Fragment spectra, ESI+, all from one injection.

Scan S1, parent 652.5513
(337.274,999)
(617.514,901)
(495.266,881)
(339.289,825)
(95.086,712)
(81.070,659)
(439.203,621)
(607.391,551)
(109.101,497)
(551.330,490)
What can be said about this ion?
The ion is C39H74NO6+. Confidence 0.99. RT = 10.5 min.
Fragment ions: 81.070 = C6H9+; 95.086 = C7H11+; 109.101 = C8H13+; 337.274 = C21H37O3+; 339.289 = C21H39O3+; 617.514 = C39H69O5+

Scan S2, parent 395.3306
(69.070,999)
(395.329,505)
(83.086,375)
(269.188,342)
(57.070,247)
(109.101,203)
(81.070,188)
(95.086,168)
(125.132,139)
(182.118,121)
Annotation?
The ion is C28H43O+. Class: Steroids and steroid derivatives. Confidence 0.97. RT = 10.4 min.
Fragment ions: 57.070 = C4H9+; 69.070 = C5H9+; 81.070 = C6H9+; 83.086 = C6H11+; 95.086 = C7H11+; 109.101 = C8H13+; 125.132 = C9H17+; 395.329 = C28H43O+ (precursor)

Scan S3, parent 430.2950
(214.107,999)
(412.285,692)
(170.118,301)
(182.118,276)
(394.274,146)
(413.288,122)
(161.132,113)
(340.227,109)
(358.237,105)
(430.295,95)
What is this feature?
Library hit: CCC(C)c1c(O)c(C(=O)C2C3C(C)CC(C)CC3C=CC2C2(C)OC2C)c(O)n1C; C26H39NO4; [M+H]+. RT = 10.3 min.
Fragment ions: 161.132 = C12H17+; 170.118 = C9H16NO2+; 182.118 = C10H16NO2+; 214.107 = C10H16NO4+; 340.227 = C22H30NO2+; 358.237 = C22H32NO3+; 394.274 = C26H36NO2+; 412.285 = C26H38NO3+; 430.295 = C26H40NO4+ (precursor)

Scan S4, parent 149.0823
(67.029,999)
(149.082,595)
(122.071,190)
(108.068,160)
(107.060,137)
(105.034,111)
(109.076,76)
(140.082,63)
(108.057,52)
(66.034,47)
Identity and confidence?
The ion is C7H9N4+. Confidence 1.00. RT = 10.3 min.
Fragment ions: 66.034 = C4H4N+; 67.029 = C3H3N2+; 107.060 = C6H7N2+; 108.057 = C5H6N3+; 108.068 = C6H8N2+•; 109.076 = C6H9N2+; 122.071 = C6H8N3+; 149.082 = C7H9N4+ (precursor)

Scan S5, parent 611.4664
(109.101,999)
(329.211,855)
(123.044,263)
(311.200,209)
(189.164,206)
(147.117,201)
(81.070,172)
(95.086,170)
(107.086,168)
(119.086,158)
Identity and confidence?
Best ion formula, uncertain: C39H63O5+. Another ion of the same compound would help confirm this. Confidence 0.72. RT = 10.6 min.
Fragment ions: 81.070 = C6H9+; 95.086 = C7H11+; 107.086 = C8H11+; 109.101 = C8H13+; 119.086 = C9H11+; 123.044 = C7H7O2+; 147.117 = C11H15+; 189.164 = C14H21+; 311.200 = C21H27O2+; 329.211 = C21H29O3+

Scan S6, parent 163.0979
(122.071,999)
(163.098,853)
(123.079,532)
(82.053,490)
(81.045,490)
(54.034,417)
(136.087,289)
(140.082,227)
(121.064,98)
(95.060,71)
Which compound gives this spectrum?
The ion is C8H11N4+. Confidence 1.00. RT = 10.5 min.
Fragment ions: 54.034 = C3H4N+; 81.045 = C4H5N2+; 95.060 = C5H7N2+; 122.071 = C6H8N3+; 123.079 = C6H9N3+•; 136.087 = C7H10N3+; 163.098 = C8H11N4+ (precursor)

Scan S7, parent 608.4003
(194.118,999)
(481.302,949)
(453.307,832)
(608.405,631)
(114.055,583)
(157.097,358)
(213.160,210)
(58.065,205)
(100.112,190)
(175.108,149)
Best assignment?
Ion C31H54N5O7+, likely [M+H]+ of C31H53N5O7; structure open. Confidence 0.98. RT = 10.4 min.
Structure candidates for C31H53N5O7 [M+H]+, most likely first: CCC(C)C1NC(=O)C2CCCN2C(=O)C(C(C)CC)OC(=O)CCNC(=O)C(C)N(C)C(=O)C(C(C)CC)N(C)C1=O: 0.07; CCC(C)C1N=C(O)C2CCCN2C(=O)C(CC(C)C)OC(=O)CCN=C(O)C(C)N(C)C(=O)C(C(C)CC)N(C)C1=O: 0.06; none of these: 0.87
Fragment ions: 58.065 = C3H8N+; 100.112 = C6H14N+; 114.055 = C5H8NO2+; 157.097 = C7H13N2O2+; 175.108 = C7H15N2O3+; 194.118 = C11H16NO2+; 213.160 = C11H21N2O2+; 453.307 = C23H41N4O5+; 481.302 = C24H41N4O6+; 608.405 = C31H54N5O7+ (precursor)

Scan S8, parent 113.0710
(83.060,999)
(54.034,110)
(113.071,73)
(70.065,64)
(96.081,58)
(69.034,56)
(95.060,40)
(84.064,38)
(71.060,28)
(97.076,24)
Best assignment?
The ion is C5H9N2O+. Confidence 1.00. RT = 10.5 min.
Fragment ions: 54.034 = C3H4N+; 69.034 = C4H5O+; 70.065 = C4H8N+; 83.060 = C4H7N2+; 113.071 = C5H9N2O+ (precursor)

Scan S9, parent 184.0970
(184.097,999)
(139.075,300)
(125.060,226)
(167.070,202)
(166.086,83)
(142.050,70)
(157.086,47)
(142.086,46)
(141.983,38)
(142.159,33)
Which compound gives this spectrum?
The ion is C9H14NO3+. Confidence 0.99. RT = 10.6 min.
Structure candidates for C9H13NO3 [M+H]+, most likely first: 3-Aipta, CC(=O)C1=C(O)C(C(C)C)NC1=O: 0.10; none of these: 0.90
Fragment ions: 125.060 = C7H9O2+; 139.075 = C8H11O2+; 142.050 = C6H8NO3+; 142.086 = C7H12NO2+; 157.086 = C8H13O3+; 166.086 = C9H12NO2+; 167.070 = C9H11O3+; 184.097 = C9H14NO3+ (precursor)

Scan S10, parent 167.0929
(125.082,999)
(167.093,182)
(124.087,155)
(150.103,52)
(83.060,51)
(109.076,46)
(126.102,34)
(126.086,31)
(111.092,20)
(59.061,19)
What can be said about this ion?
Ion C7H11N4O+, likely [M+H]+ of C7H10N4O; structure open. Confidence 0.95. RT = 10.6 min.
Structure candidates for C7H10N4O [M+H]+, most likely first: CC(=O)Nc1nc(C)nc(C)n1 (in silico): 0.06; CC(=O)Nc1nnc(C)c(C)n1 (in silico): 0.05; N-[6-(methylamino)pyrimidin-4-yl]acetamide, CNc1cc(NC(C)=O)ncn1: 0.04; none of these: 0.85
Fragment ions: 83.060 = C4H7N2+; 109.076 = C6H9N2+; 124.087 = C6H10N3+; 125.082 = C5H9N4+; 167.093 = C7H11N4O+ (precursor)

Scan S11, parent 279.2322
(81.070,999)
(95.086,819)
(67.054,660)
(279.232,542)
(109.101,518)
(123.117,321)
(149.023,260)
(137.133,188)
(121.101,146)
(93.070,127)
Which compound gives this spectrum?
The ion is C18H31O2+. Possibly formed in the source. Confidence 1.00. RT = 10.6 min.
Fragment ions: 67.054 = C5H7+; 81.070 = C6H9+; 93.070 = C7H9+; 95.086 = C7H11+; 109.101 = C8H13+; 121.101 = C9H13+; 123.117 = C9H15+; 137.133 = C10H17+; 279.232 = C18H31O2+ (precursor)

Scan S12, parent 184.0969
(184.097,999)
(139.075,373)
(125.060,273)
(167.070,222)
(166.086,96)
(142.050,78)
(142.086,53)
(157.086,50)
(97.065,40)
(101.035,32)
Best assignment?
Ion C9H14NO3+, likely [M+H]+ of C9H13NO3; structure open. Confidence 0.91. RT = 10.4 min.
Structure candidates for C9H13NO3 [M+H]+, most likely first: 3-Aipta, CC(=O)C1=C(O)C(C(C)C)NC1=O: 0.15; none of these: 0.85
Fragment ions: 97.065 = C6H9O+; 125.060 = C7H9O2+; 139.075 = C8H11O2+; 142.050 = C6H8NO3+; 142.086 = C7H12NO2+; 157.086 = C8H13O3+; 166.086 = C9H12NO2+; 167.070 = C9H11O3+; 184.097 = C9H14NO3+ (precursor)

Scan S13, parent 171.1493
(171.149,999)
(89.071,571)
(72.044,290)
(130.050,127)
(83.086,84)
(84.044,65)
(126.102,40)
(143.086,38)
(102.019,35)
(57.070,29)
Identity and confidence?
Ion C9H19N2O+, likely [M+H]+ of C9H18N2O; structure open. Confidence 0.91. RT = 10.5 min.
Structure candidates for C9H18N2O [M+H]+, most likely first: 3-Cyclohexyl-1,1-dimethylurea, CN(C)C(=O)NC1CCCCC1: 0.14; none of these: 0.86
Fragment ions: 57.070 = C4H9+; 72.044 = C3H6NO+; 83.086 = C6H11+; 84.044 = C4H6NO+; 89.071 = C3H9N2O+; 171.149 = C9H19N2O+ (precursor)

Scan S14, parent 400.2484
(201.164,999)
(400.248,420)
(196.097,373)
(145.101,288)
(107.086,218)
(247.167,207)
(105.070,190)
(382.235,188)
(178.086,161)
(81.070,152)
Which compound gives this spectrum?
[M+H]+ of C24H33NO4. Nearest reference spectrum Altersetin, CC=CC=CC1C=CC2CC(C)CCC2C1(C)C(O)=C1C(=O)C(C(C)O)N=C1O; the fit is partial, so an isomer is as likely. Could also be CC=CC=CC1C=CC2CC(C)CCC2C1(C)C(=O)c1c(O)[nH]c(C(C)O)c1O. RT = 10.3 min.
Fragment ions: 81.070 = C6H9+; 105.070 = C8H9+; 107.086 = C8H11+; 145.101 = C11H13+; 178.086 = C10H12NO2+; 196.097 = C10H14NO3+; 201.164 = C15H21+; 400.248 = C24H34NO4+ (precursor)

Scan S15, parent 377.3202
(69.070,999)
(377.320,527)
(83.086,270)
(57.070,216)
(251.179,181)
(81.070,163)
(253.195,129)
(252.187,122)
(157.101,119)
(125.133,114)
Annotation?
The ion is C28H41+. Class: Steroids and steroid derivatives. Confidence 1.00. RT = 10.4 min.
Fragment ions: 57.070 = C4H9+; 69.070 = C5H9+; 81.070 = C6H9+; 83.086 = C6H11+; 125.133 = C9H17+; 157.101 = C12H13+; 251.179 = C19H23+; 252.187 = C19H24+•; 253.195 = C19H25+; 377.320 = C28H41+ (precursor)

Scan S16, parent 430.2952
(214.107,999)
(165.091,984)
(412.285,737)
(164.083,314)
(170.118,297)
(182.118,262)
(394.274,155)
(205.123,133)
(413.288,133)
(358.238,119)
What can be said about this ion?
[M+H]+ of C26H39NO4; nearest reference CCC(C)c1c(O)c(C(=O)C2C3C(C)CC(C)CC3C=CC2C2(C)OC2C)c(O)n1C, or a close isomer. RT = 10.5 min.
Fragment ions: 170.118 = C9H16NO2+; 182.118 = C10H16NO2+; 214.107 = C10H16NO4+; 358.238 = C22H32NO3+; 394.274 = C26H36NO2+; 412.285 = C26H38NO3+

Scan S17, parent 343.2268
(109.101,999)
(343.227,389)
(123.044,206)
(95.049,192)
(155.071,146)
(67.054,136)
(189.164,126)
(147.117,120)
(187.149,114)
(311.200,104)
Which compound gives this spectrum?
The ion is C22H31O3+. Confidence 1.00. RT = 10.4 min.
Fragment ions: 67.054 = C5H7+; 95.049 = C6H7O+; 109.101 = C8H13+; 123.044 = C7H7O2+; 147.117 = C11H15+; 155.071 = C8H11O3+; 187.149 = C14H19+; 189.164 = C14H21+; 311.200 = C21H27O2+; 343.227 = C22H31O3+ (precursor)

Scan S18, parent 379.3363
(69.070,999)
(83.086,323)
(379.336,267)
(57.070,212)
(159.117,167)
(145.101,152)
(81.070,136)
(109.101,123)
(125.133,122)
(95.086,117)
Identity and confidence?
The ion is C28H43+. Confidence 1.00. RT = 10.6 min.
Structure candidates, most likely first: Ergosterol, CC(C)C(C)C=CC(C)C1CCC2C3=CC=C4CC(O)CCC4(C)C3CCC21C as [M+H-H2O]+: 0.26; CC(C)C(C)C=CC(C)C1CCC2C3C(O)C=C4CC(O)CCC4(C)C3CCC12C as [M+H-2H2O]+: 0.08; CC1=C(C=CC2=CCCC3(C)C2CCC3C(C)C=CC(C)C(C)C)CC(O)CC1 as [M+H-H2O]+: 0.04; ergosta-7,22-diene-3beta,6beta-diol, CC(C)C(C)C=CC(C)C1CCC2C3=CC(O)C4CC(O)CCC4(C)C3CCC21C as [M+H-2H2O]+: 0.03; none of these: 0.59
Fragment ions: 57.070 = C4H9+; 69.070 = C5H9+; 81.070 = C6H9+; 83.086 = C6H11+; 95.086 = C7H11+; 109.101 = C8H13+; 125.133 = C9H17+; 145.101 = C11H13+; 159.117 = C12H15+; 379.336 = C28H43+ (precursor)

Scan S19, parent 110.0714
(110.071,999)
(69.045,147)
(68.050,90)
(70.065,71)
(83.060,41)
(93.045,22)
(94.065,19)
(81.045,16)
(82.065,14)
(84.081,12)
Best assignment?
The ion is C5H8N3+. Confidence 1.00. RT = 10.5 min.
Fragment ions: 68.050 = C4H6N+; 69.045 = C3H5N2+; 70.065 = C4H8N+; 81.045 = C4H5N2+; 83.060 = C4H7N2+; 93.045 = C5H5N2+; 110.071 = C5H8N3+ (precursor)

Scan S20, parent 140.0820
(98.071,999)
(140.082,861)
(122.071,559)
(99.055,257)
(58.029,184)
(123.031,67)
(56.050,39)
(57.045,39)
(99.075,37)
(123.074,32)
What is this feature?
The ion is C6H10N3O+. Confidence 0.99. RT = 10.5 min.
Fragment ions: 58.029 = C2H4NO+; 98.071 = C4H8N3+; 99.055 = C4H7N2O+; 122.071 = C6H8N3+; 140.082 = C6H10N3O+ (precursor)

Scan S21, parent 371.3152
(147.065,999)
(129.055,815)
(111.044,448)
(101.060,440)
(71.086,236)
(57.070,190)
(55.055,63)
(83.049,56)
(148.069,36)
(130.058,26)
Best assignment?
C22H42O4, seen as [M+H]+. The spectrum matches Di(2-ethylhexyl) adipate, CCCCC(CC)COC(=O)CCCCC(=O)OCC(CC)CCCC (MSI level 2). No standard was run, so an isomer is possible. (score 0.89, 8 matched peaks). RT = 10.4 min.
Fragment ions: 55.055 = C4H7+; 57.070 = C4H9+; 71.086 = C5H11+; 101.060 = C5H9O2+; 111.044 = C6H7O2+; 129.055 = C6H9O3+; 147.065 = C6H11O4+

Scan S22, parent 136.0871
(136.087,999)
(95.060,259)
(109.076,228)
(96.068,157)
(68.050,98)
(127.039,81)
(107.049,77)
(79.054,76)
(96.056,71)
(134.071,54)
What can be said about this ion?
The ion is C7H10N3+. Confidence 1.00. RT = 10.5 min.
Fragment ions: 68.050 = C4H6N+; 79.054 = C6H7+; 95.060 = C5H7N2+; 96.056 = C4H6N3+; 109.076 = C6H9N2+; 136.087 = C7H10N3+ (precursor)

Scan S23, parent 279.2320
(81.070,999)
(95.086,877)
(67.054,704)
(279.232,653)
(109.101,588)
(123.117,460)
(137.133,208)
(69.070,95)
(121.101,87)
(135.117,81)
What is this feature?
The ion is C18H31O2+. Confidence 1.00. RT = 10.4 min.
Fragment ions: 67.054 = C5H7+; 69.070 = C5H9+; 81.070 = C6H9+; 95.086 = C7H11+; 109.101 = C8H13+; 121.101 = C9H13+; 123.117 = C9H15+; 135.117 = C10H15+; 137.133 = C10H17+; 279.232 = C18H31O2+ (precursor)

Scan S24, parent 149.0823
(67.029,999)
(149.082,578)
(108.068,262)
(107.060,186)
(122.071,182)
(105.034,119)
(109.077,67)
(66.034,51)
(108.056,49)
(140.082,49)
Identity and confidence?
The ion is C7H9N4+. Confidence 1.00. RT = 10.5 min.
Fragment ions: 66.034 = C4H4N+; 67.029 = C3H3N2+; 107.060 = C6H7N2+; 108.056 = C5H6N3+; 108.068 = C6H8N2+•; 109.077 = C6H9N2+; 122.071 = C6H8N3+; 149.082 = C7H9N4+ (precursor)

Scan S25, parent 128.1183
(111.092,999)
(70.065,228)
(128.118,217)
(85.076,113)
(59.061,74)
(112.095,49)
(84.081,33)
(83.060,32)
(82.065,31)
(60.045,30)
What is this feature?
The ion is C6H14N3+. Confidence 1.00. RT = 10.5 min.
Structure candidates for C6H13N3 [M+H]+, most likely first: 2-(2-methyl-4,5-dihydroimidazol-1-yl)ethanamine, CC1=NCCN1CCN: 0.10; none of these: 0.90
Fragment ions: 59.061 = C2H7N2+; 70.065 = C4H8N+; 85.076 = C4H9N2+; 111.092 = C6H11N2+; 128.118 = C6H14N3+ (precursor)

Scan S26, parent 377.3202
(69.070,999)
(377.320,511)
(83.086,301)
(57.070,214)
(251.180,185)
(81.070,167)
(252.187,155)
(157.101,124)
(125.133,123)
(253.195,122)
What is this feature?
The ion is C28H41+. Confidence 1.00. RT = 10.6 min.
Fragment ions: 57.070 = C4H9+; 69.070 = C5H9+; 81.070 = C6H9+; 83.086 = C6H11+; 125.133 = C9H17+; 157.101 = C12H13+; 251.180 = C19H23+; 252.187 = C19H24+•; 253.195 = C19H25+; 377.320 = C28H41+ (precursor)

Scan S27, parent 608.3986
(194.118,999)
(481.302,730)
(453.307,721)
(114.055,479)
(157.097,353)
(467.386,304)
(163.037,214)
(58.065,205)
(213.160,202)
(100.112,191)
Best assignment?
Ion C31H54N5O7+, likely [M+H]+ of C31H53N5O7; structure open. Confidence 0.96. RT = 10.6 min.
Structure candidates for C31H53N5O7 [M+H]+, most likely first: CCC(C)C1NC(=O)C2CCCN2C(=O)C(C(C)CC)OC(=O)CCNC(=O)C(C)N(C)C(=O)C(C(C)CC)N(C)C1=O: 0.07; CCC(C)C1N=C(O)C2CCCN2C(=O)C(CC(C)C)OC(=O)CCN=C(O)C(C)N(C)C(=O)C(C(C)CC)N(C)C1=O: 0.06; none of these: 0.87
Fragment ions: 58.065 = C3H8N+; 100.112 = C6H14N+; 114.055 = C5H8NO2+; 157.097 = C7H13N2O2+; 194.118 = C11H16NO2+; 213.160 = C11H21N2O2+; 453.307 = C23H41N4O5+; 467.386 = C27H51N2O4+; 481.302 = C24H41N4O6+

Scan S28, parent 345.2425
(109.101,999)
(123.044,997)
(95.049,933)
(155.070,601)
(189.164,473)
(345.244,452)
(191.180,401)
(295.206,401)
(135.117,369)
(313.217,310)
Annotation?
The ion is C22H33O3+. Class: Prenol lipids. Confidence 1.00. RT = 10.6 min.
Fragment ions: 95.049 = C6H7O+; 109.101 = C8H13+; 123.044 = C7H7O2+; 135.117 = C10H15+; 155.070 = C8H11O3+; 189.164 = C14H21+; 191.180 = C14H23+; 295.206 = C21H27O+; 313.217 = C21H29O2+; 345.244 = C22H33O3+ (precursor)

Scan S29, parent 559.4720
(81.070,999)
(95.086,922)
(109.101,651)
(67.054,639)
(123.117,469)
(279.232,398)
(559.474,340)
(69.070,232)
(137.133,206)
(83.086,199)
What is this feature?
Best ion formula, uncertain: C36H63O4+. Confidence 0.82. RT = 10.4 min.
Fragment ions: 67.054 = C5H7+; 69.070 = C5H9+; 81.070 = C6H9+; 83.086 = C6H11+; 95.086 = C7H11+; 109.101 = C8H13+; 123.117 = C9H15+; 137.133 = C10H17+; 279.232 = C18H31O2+; 559.474 = C36H63O4+ (precursor)

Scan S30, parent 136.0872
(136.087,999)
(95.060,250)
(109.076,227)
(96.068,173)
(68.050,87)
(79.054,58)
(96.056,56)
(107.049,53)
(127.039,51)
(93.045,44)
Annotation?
The ion is C7H10N3+. Confidence 1.00. RT = 10.3 min.
Fragment ions: 68.050 = C4H6N+; 79.054 = C6H7+; 93.045 = C5H5N2+; 95.060 = C5H7N2+; 96.056 = C4H6N3+; 109.076 = C6H9N2+; 136.087 = C7H10N3+ (precursor)

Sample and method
Source: Alternaria
Acquired on: Q Exactive
Study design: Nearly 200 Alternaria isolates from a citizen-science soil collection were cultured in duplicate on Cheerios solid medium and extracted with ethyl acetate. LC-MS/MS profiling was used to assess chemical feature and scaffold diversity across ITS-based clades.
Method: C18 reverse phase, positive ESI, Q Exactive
Extract: ethyl acetate
Time: 3 weeks
Material: fungal culture extract
Title: Chemical and Genetic Fungal Diversity
